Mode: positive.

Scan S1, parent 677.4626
81.071; 5736 <C6H9+> / 83.086; 3877 <C6H11+> / 93.070; 3918 <C7H9+> / 95.050; 2287 <C6H7O+> / 95.086; 7509 <C7H11+> / 97.102; 3769 <C7H13+> / 105.070; 2710 <C8H9+> / 107.086; 8176 <C8H11+> / 109.102; 6532 <C8H13+> / 111.081; 2449 <C7H11O+> / 119.086; 3927 <C9H11+> / 121.101; 4383 / 123.081; 2163 / 123.117; 3403 <C9H15+> / 125.096; 5358 / 133.101; 4058 / 135.081; 2354 / 135.117; 3471 <C10H15+> / 137.133; 3668 <C10H17+> / 145.101; 3379 <C11H13+> / 147.117; 4243 <C11H15+> / 149.096; 2869 / 151.112; 2627 <C10H15O+> / 155.143; 2099 <C10H19O+> / 157.101; 2461 <C12H13+> / 159.117; 2813 <C12H15+> / 161.132; 2552 <C12H17+> / 167.106; 2372 <C10H15O2+> / 171.118; 2274 <C13H15+> / 173.134; 2330 / 184.073; 10000 <C9H12O4+•> / 189.113; 3001 <C9H17O4+> / 227.126; 3594 / 417.313; 2534 / 435.325; 5158 / 436.330; 2442
-> Formula C39H64O9 ([M+H]+), rings plus double bonds: 8. No structure assigned. Observed at 5.6 min.

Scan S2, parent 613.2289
79.055; 1334 <C6H7+> / 81.034; 1186 <C5H5O+> / 83.050; 1165 <C5H7O+> / 93.070; 1163 <C7H9+> / 95.050; 1841 <C6H7O+> / 95.086; 1406 <C7H11+> / 97.065; 1180 <C6H9O+> / 99.044; 1458 <C5H7O2+> / 105.070; 1562 <C8H9+> / 107.049; 1725 <C7H7O+> / 107.086; 1268 <C8H11+> / 109.065; 1619 <C7H9O+> / 123.044; 1165 <C7H7O2+> / 125.098; 1161 / 131.049; 1338 <C9H7O+> / 137.060; 4402 <C8H9O2+> / 151.039; 4526 <C8H7O3+> / 151.075; 1159 <C9H11O2+> / 153.054; 1697 <C8H9O3+> / 161.060; 1982 <C10H9O2+> / 163.075; 1632 <C10H11O2+> / 167.070; 9922 <C9H11O3+> / 173.060; 1477 <C11H9O2+> / 181.049; 9053 <C9H9O4+> / 184.073; 3037 <C9H12O4+•> / 191.070; 10000 <C11H11O3+> / 192.078; 1439 <C11H12O3+•> / 193.086; 1527 <C11H13O3+> / 205.086; 1366 <C12H13O3+> / 207.065; 1147 <C11H11O4+> / 209.081; 1697 <C11H13O4+> / 233.081; 1285 <C13H13O4+> / 235.096; 1426 <C13H15O4+> / 357.132; 1595 <C20H21O6+> / 387.143; 2500 <C21H23O7+> / 417.153; 1495 <C22H25O8+>
-> Best formula C32H36O12 as [M+H]+; not identified further. Observed at 3.7 min.

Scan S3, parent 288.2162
81.070; 4141 <C6H9+> / 83.050; 3403 <C5H7O+> / 85.065; 3337 <C5H9O+> / 93.070; 4224 <C7H9+> / 95.050; 4333 <C6H7O+> / 95.086; 5874 <C7H11+> / 97.065; 4431 <C6H9O+> / 99.044; 9185 <C5H7O2+> / 101.060; 3806 <C5H9O2+> / 107.086; 5303 <C8H11+> / 109.065; 6968 <C7H9O+> / 109.101; 4036 <C8H13+> / 111.081; 6616 <C7H11O+> / 119.086; 3638 <C9H11+> / 121.065; 3667 <C8H9O+> / 123.081; 5869 / 125.096; 4446 / 127.039; 3298 <C6H7O3+> / 127.075; 3677 <C7H11O2+> / 128.071; 5981 / 133.101; 3672 / 137.096; 4165 <C9H13O+> / 147.117; 3518 <C11H15+> / 149.096; 6860 / 151.076; 3401 <C9H11O2+> / 155.106; 3584 <C9H15O2+> / 161.098; 3442 / 167.107; 5664 / 169.088; 3381 / 174.076; 7041 <C7H12NO4+> / 189.130; 3228 / 207.138; 10000 <C13H19O2+> / 209.154; 4797 <C13H21O2+> / 225.148; 7285 <C13H21O3+> / 227.164; 4370 <C13H23O3+> / 253.143; 4651
-> Ion formula probably C15H30NO4+. Observed at 2.7 min.

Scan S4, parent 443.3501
81.070; 9445 <C6H9+> / 83.086; 5642 <C6H11+> / 85.102; 4105 <C6H13+> / 93.070; 5066 <C7H9+> / 95.086; 10000 <C7H11+> / 97.065; 4539 <C6H9O+> / 97.102; 4876 <C7H13+> / 105.070; 3309 <C8H9+> / 107.086; 5766 <C8H11+> / 109.065; 2981 <C7H9O+> / 109.101; 8819 <C8H13+> / 119.086; 3484 <C9H11+> / 121.101; 5946 / 123.117; 4436 <C9H15+> / 125.060; 2803 <C7H9O2+> / 127.075; 2794 <C7H11O2+> / 133.101; 5202 / 135.117; 4340 <C10H15+> / 145.101; 4346 <C11H13+> / 147.117; 4231 <C11H15+> / 149.132; 3641 <C11H17+> / 157.101; 2844 <C12H13+> / 159.117; 3593 <C12H15+> / 161.132; 2969 <C12H17+> / 173.096; 2761 <C12H13O+> / 183.119; 2862 / 185.132; 2758 <C14H17+> / 197.135; 2711 / 199.151; 2728 / 211.148; 2694 <C16H19+> / 225.164; 2667 <C17H21+> / 239.179; 4418 <C18H23+> / 285.185; 3755 <C19H25O2+> / 379.336; 3424 <C28H43+> / 407.330; 3237 <C29H43O+> / 425.339; 5654
-> Ion formula probably C29H47O3+. Observed at 5.8 min.

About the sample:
Listed for the study as a whole: Homo sapiens, environmental samples
MS platform: Orbitrap (Q-Exactive)
Study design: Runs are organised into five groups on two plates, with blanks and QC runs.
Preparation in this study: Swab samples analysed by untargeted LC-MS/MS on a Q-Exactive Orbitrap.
Material: swab
